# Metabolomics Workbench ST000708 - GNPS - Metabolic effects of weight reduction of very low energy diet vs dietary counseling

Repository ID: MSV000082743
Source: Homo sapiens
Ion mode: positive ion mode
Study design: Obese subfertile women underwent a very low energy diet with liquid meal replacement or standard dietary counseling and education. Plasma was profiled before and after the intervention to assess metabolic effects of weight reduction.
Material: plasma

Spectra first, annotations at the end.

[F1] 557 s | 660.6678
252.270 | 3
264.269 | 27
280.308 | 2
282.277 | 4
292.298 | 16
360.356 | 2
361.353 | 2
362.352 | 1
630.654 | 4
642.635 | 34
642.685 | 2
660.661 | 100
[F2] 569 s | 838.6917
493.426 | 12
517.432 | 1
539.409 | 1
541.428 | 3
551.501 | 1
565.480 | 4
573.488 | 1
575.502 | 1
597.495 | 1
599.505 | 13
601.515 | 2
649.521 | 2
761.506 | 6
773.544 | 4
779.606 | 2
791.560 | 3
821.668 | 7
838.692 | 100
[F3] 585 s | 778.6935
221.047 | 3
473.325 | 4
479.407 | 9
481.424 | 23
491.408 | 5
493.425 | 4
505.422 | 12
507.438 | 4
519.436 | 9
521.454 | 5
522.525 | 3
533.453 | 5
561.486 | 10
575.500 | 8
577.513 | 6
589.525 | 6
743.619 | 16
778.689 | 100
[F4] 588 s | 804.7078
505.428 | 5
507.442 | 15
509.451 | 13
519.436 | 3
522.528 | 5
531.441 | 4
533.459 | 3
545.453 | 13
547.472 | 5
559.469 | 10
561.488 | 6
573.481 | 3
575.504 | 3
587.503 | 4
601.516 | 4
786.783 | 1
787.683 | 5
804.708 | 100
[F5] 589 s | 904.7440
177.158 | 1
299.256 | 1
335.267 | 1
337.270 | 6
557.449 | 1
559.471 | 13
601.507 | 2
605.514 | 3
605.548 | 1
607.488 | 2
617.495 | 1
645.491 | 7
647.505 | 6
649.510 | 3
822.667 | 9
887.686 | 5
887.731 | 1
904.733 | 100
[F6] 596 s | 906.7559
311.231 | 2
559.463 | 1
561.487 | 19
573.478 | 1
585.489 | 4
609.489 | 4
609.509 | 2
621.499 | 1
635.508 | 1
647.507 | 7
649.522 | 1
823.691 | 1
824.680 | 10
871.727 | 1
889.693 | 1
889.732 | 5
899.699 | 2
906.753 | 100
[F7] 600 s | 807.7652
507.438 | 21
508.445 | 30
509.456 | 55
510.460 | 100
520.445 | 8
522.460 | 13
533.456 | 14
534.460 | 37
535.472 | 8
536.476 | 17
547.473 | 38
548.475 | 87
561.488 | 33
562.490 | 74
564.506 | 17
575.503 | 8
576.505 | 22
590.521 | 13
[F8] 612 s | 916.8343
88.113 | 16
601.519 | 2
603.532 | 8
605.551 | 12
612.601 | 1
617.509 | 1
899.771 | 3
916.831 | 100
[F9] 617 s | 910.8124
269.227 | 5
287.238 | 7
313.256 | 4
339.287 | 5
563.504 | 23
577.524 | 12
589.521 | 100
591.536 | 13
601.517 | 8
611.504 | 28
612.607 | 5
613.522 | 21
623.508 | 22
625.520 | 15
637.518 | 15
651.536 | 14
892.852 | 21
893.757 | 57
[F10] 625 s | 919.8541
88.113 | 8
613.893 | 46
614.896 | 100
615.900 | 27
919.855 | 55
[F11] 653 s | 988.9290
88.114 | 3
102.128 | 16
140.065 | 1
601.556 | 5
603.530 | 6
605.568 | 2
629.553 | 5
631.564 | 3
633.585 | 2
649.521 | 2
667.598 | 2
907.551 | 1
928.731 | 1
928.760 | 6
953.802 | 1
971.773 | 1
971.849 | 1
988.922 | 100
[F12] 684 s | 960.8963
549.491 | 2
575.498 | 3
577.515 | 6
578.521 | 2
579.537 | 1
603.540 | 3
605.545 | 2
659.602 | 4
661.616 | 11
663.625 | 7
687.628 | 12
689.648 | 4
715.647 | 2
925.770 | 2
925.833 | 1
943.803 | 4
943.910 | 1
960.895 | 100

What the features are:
F1 (660.6678): [M+H-H2O]+ of Cer 44:1;O2, C44H87NO3 (rule-based lipid annotation). Only the total of carbons and double bonds is known.
Assigned peaks: m/z 252.270 C17H34N+; m/z 264.269 C18H34N+; m/z 292.298 C20H38N+; m/z 630.654 C43H84NO+ loss of CH2O; m/z 642.635 C44H82O2+•; m/z 660.661 precursor
F2 (838.6917): triacylglycerol; TG 50:7; C53H88O6; [M+NH4]+. Sum composition; the individual chains are not resolved.
Assigned peaks: m/z 493.426 C31H57O4+; m/z 539.409 C35H55O4+; m/z 541.428 C35H57O4+; m/z 551.501 C35H67O4+; m/z 565.480 C35H65O5+; m/z 573.488 C37H65O4+; m/z 575.502 C37H67O4+; m/z 599.505 C39H67O4+; m/z 601.515 C39H69O4+; m/z 649.521 C43H69O4+ loss of C10H23NO2; m/z 821.668 C53H89O6+ loss of NH3; m/z 838.692 precursor
F3 (778.6935): Composition C48H92NO6+; not identified further. Likely class: Glycerolipids.
Assigned peaks: m/z 479.407 C30H55O4+; m/z 481.424 C30H57O4+; m/z 491.408 C31H55O4+; m/z 493.425 C31H57O4+; m/z 505.422 C32H57O4+; m/z 507.438 C32H59O4+; m/z 521.454 C33H61O4+; m/z 522.525 C34H68NO2+; m/z 533.453 C34H61O4+; m/z 561.486 C36H65O4+; m/z 575.500 C37H67O4+; m/z 778.689 precursor
F4 (804.7078): Composition C50H94NO6+; not identified further. Likely class: Glycerolipids.
Assigned peaks: m/z 505.428 C32H57O4+; m/z 507.442 C32H59O4+; m/z 522.528 C34H68NO2+; m/z 531.441 C34H59O4+; m/z 533.459 C34H61O4+; m/z 545.453 C35H61O4+; m/z 547.472 C35H63O4+; m/z 559.469 C36H63O4+; m/z 561.488 C36H65O4+; m/z 575.504 C37H67O4+; m/z 587.503 C38H67O4+; m/z 601.516 C39H69O4+; m/z 787.683 C50H91O6+ loss of NH3; m/z 804.708 precursor
F5 (904.7440): Composition C58H98NO6+; not identified further.
Assigned peaks: m/z 559.471 C36H63O4+; m/z 601.507 C38H67NO4+•; m/z 605.514 C38H69O5+; m/z 605.548 C39H73O4+; m/z 617.495 C42H65O3+; m/z 645.491 C43H65O4+; m/z 647.505 C43H67O4+; m/z 649.510 C42H67NO4+•; m/z 822.667 C52H88NO6+ loss of C6H10; m/z 904.733 precursor
F6 (906.7559): Composition C58H100NO6+; not identified further. Likely class: Glycerolipids.
Assigned peaks: m/z 561.487 C36H65O4+; m/z 585.489 C38H65O4+; m/z 609.489 C40H65O4+; m/z 609.509 C37H69O6+; m/z 635.508 C42H67O4+; m/z 647.507 C43H67O4+; m/z 649.522 C43H69O4+; m/z 823.691 C57H91O3+ loss of CH9NO3; m/z 824.680 C52H90NO6+ loss of C6H10; m/z 889.732 C58H97O6+ loss of NH3; m/z 906.753 precursor
F7 (807.7652): Unknown.
F8 (916.8343): Composition C58H110NO6+; not identified further. Likely class: Glycerolipids.
Assigned peaks: m/z 601.519 C39H69O4+; m/z 603.532 C39H71O4+; m/z 605.551 C39H73O4+; m/z 916.831 precursor
F9 (910.8124): No confident match or formula.
F10 (919.8541): Not annotated.
F11 (988.9290): Composition C63H122NO6+; not identified further. Likely class: Glycerolipids.
Assigned peaks: m/z 601.556 C40H73O3+; m/z 603.530 C39H71O4+; m/z 631.564 C41H75O4+; m/z 633.585 C41H77O4+; m/z 988.922 precursor
F12 (960.8963): Composition C61H118NO6+; not identified further. Likely class: Glycerolipids.
Assigned peaks: m/z 549.491 C35H65O4+; m/z 577.515 C37H69O4+; m/z 579.537 C37H71O4+; m/z 661.616 C43H81O4+; m/z 663.625 C43H83O4+; m/z 687.628 C45H83O4+; m/z 689.648 C45H85O4+; m/z 715.647 C46H85NO4+•; m/z 960.895 precursor
